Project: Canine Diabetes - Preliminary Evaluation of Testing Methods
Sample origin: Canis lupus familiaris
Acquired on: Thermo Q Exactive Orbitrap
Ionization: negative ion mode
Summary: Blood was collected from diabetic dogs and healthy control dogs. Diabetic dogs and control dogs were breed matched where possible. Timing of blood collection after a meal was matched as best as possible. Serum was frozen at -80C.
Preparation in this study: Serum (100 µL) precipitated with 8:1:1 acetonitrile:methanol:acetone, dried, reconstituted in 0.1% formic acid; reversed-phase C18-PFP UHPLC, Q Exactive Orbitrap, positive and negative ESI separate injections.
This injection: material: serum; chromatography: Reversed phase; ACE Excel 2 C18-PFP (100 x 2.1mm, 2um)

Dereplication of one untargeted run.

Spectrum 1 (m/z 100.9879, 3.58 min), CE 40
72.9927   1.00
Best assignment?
Ion C3HO4-, likely [M-H]- of C3H2O4; structure open.
Possible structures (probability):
- 4-hydroxyoxetane-2,3-dione, O=C1OC(O)C1=O as [M-H]- 0.13
- 2,3-Dioxopropanoic acid, O=CC(=O)C(=O)O as [M-H]- 0.09
- 2,5,6-trioxatricyclo[2.1.1.01,4]hexan-3-ol, OC1OC23OC12O3 as [M-H]- 0.06
- formyl 2-oxoacetate, O=COC(=O)C=O as [M-H]- 0.04
- Tartronic acid, O=C(O)C(O)C(=O)O as [M-H-H2O]- 0.03
- none of these 0.65
Peak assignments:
- 72.9927 C2HO3- (loss of CO)

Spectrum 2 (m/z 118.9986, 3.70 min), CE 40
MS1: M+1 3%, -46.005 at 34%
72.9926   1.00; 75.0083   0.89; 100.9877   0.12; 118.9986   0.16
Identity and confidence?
Composition C3H3O5-; not identified further.
Peak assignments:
- 118.9986 precursor
- 100.9877 C3HO4- (loss of H2O)
- 75.0083 C2H3O3- (loss of CO2)
- 72.9926 C2HO3- (loss of CH2O2)

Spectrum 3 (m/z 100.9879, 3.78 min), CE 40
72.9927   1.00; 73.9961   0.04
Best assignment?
Ion C3HO4-, likely [M-H]- of C3H2O4; structure open.
Possible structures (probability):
- 4-hydroxyoxetane-2,3-dione, O=C1OC(O)C1=O as [M-H]- 0.13
- 2,3-Dioxopropanoic acid, O=CC(=O)C(=O)O as [M-H]- 0.09
- 2,5,6-trioxatricyclo[2.1.1.01,4]hexan-3-ol, OC1OC23OC12O3 as [M-H]- 0.06
- formyl 2-oxoacetate, O=COC(=O)C=O as [M-H]- 0.04
- Tartronic acid, O=C(O)C(O)C(=O)O as [M-H-H2O]- 0.03
- none of these 0.65
Peak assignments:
- 72.9927 C2HO3- (loss of CO)

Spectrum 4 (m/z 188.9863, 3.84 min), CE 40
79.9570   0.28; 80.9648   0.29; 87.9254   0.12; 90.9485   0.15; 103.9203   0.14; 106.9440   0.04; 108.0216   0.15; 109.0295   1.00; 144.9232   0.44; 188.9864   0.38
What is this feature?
Ion C6H5O5S-, likely [M-H]- of C6H6O5S; structure open.
Possible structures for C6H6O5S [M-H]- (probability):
- Quinol sulfate, O=S(=O)(O)Oc1ccc(O)cc1 0.23
- 1-hydroxy-6-oxocyclohexa-2,4-diene-1-sulfonic acid, O=C1C=CC=CC1(O)S(=O)(=O)O 0.13
- Pyrocatechol sulfate, O=S(=O)(O)Oc1ccccc1O 0.09
- 2,5-dioxocyclohex-3-ene-1-sulfonic acid, O=C1C=CC(=O)C(S(=O)(=O)O)C1 0.05
- 1-hydroxy-4-oxocyclohexa-2,5-diene-1-sulfonic acid, O=C1C=CC(O)(S(=O)(=O)O)C=C1 0.03
- none of these 0.47
Peak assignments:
- 188.9864 precursor
- 109.0295 C6H5O2- (loss of SO3)
- 108.0216 C6H4O2-•
- 80.9648 HO3S-

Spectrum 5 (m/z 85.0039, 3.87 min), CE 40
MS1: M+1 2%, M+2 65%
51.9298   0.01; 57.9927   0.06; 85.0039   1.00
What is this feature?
Ion C2HN2O2-, likely [M-H]- of C2H2N2O2; structure open.
Peak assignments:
- 85.0039 precursor
- 57.9927 CNO2- (loss of HCN)

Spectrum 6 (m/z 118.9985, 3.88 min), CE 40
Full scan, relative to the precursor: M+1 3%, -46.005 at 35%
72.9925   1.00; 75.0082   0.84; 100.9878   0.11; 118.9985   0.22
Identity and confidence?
Composition C3H3O5-; not identified further.
Peak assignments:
- 118.9985 precursor
- 100.9878 C3HO4- (loss of H2O)
- 75.0082 C2H3O3- (loss of CO2)
- 72.9925 C2HO3- (loss of CH2O2)

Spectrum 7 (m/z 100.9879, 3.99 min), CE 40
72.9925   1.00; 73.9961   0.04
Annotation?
Ion C3HO4-, likely [M-H]- of C3H2O4; structure open.
Possible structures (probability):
- 4-hydroxyoxetane-2,3-dione, O=C1OC(O)C1=O as [M-H]- 0.13
- 2,3-Dioxopropanoic acid, O=CC(=O)C(=O)O as [M-H]- 0.09
- 2,5,6-trioxatricyclo[2.1.1.01,4]hexan-3-ol, OC1OC23OC12O3 as [M-H]- 0.06
- formyl 2-oxoacetate, O=COC(=O)C=O as [M-H]- 0.04
- Tartronic acid, O=C(O)C(O)C(=O)O as [M-H-H2O]- 0.03
- none of these 0.65
Peak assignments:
- 72.9925 C2HO3- (loss of CO)

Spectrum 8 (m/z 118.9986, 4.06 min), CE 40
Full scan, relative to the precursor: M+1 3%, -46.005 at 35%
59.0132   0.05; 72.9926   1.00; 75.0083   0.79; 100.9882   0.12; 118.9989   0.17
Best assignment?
Composition C3H3O5-; not identified further.
Peak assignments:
- 118.9989 precursor
- 100.9882 C3HO4- (loss of H2O)
- 75.0083 C2H3O3- (loss of CO2)
- 72.9926 C2HO3- (loss of CH2O2)

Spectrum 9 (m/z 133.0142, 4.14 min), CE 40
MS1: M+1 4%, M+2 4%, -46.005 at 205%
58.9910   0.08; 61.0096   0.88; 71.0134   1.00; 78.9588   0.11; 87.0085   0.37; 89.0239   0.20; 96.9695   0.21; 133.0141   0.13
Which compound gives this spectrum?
Composition C4H5O5-; not identified further.
Peak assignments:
- 133.0141 precursor
- 89.0239 C3H5O3- (loss of CO2)
- 87.0085 C3H3O3- (loss of CH2O2)
- 71.0134 C3H3O2- (loss of CH2O3)

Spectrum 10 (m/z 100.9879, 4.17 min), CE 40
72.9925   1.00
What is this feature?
Ion C3HO4-, likely [M-H]- of C3H2O4; structure open.
Possible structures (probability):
- 4-hydroxyoxetane-2,3-dione, O=C1OC(O)C1=O as [M-H]- 0.13
- 2,3-Dioxopropanoic acid, O=CC(=O)C(=O)O as [M-H]- 0.09
- 2,5,6-trioxatricyclo[2.1.1.01,4]hexan-3-ol, OC1OC23OC12O3 as [M-H]- 0.06
- formyl 2-oxoacetate, O=COC(=O)C=O as [M-H]- 0.04
- Tartronic acid, O=C(O)C(O)C(=O)O as [M-H-H2O]- 0.03
- none of these 0.65
Peak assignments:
- 72.9925 C2HO3- (loss of CO)

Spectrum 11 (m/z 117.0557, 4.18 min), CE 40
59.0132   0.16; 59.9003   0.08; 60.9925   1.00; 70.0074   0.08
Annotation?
Composition C5H9O3-; not identified further.
Peak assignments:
- 60.9925 CHO3- (loss of C4H8)
- 59.0132 C2H3O2- (loss of C3H6O)

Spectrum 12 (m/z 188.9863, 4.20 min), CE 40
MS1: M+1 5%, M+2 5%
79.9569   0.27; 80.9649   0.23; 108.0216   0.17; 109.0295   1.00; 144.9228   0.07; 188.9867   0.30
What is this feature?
Ion C6H5O5S-, likely [M-H]- of C6H6O5S; structure open.
Possible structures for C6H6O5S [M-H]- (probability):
- Quinol sulfate, O=S(=O)(O)Oc1ccc(O)cc1 0.23
- 1-hydroxy-6-oxocyclohexa-2,4-diene-1-sulfonic acid, O=C1C=CC=CC1(O)S(=O)(=O)O 0.13
- Pyrocatechol sulfate, O=S(=O)(O)Oc1ccccc1O 0.09
- 2,5-dioxocyclohex-3-ene-1-sulfonic acid, O=C1C=CC(=O)C(S(=O)(=O)O)C1 0.05
- 1-hydroxy-4-oxocyclohexa-2,5-diene-1-sulfonic acid, O=C1C=CC(O)(S(=O)(=O)O)C=C1 0.03
- none of these 0.47
Peak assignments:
- 188.9867 precursor
- 109.0295 C6H5O2- (loss of SO3)
- 108.0216 C6H4O2-•
- 80.9649 HO3S-
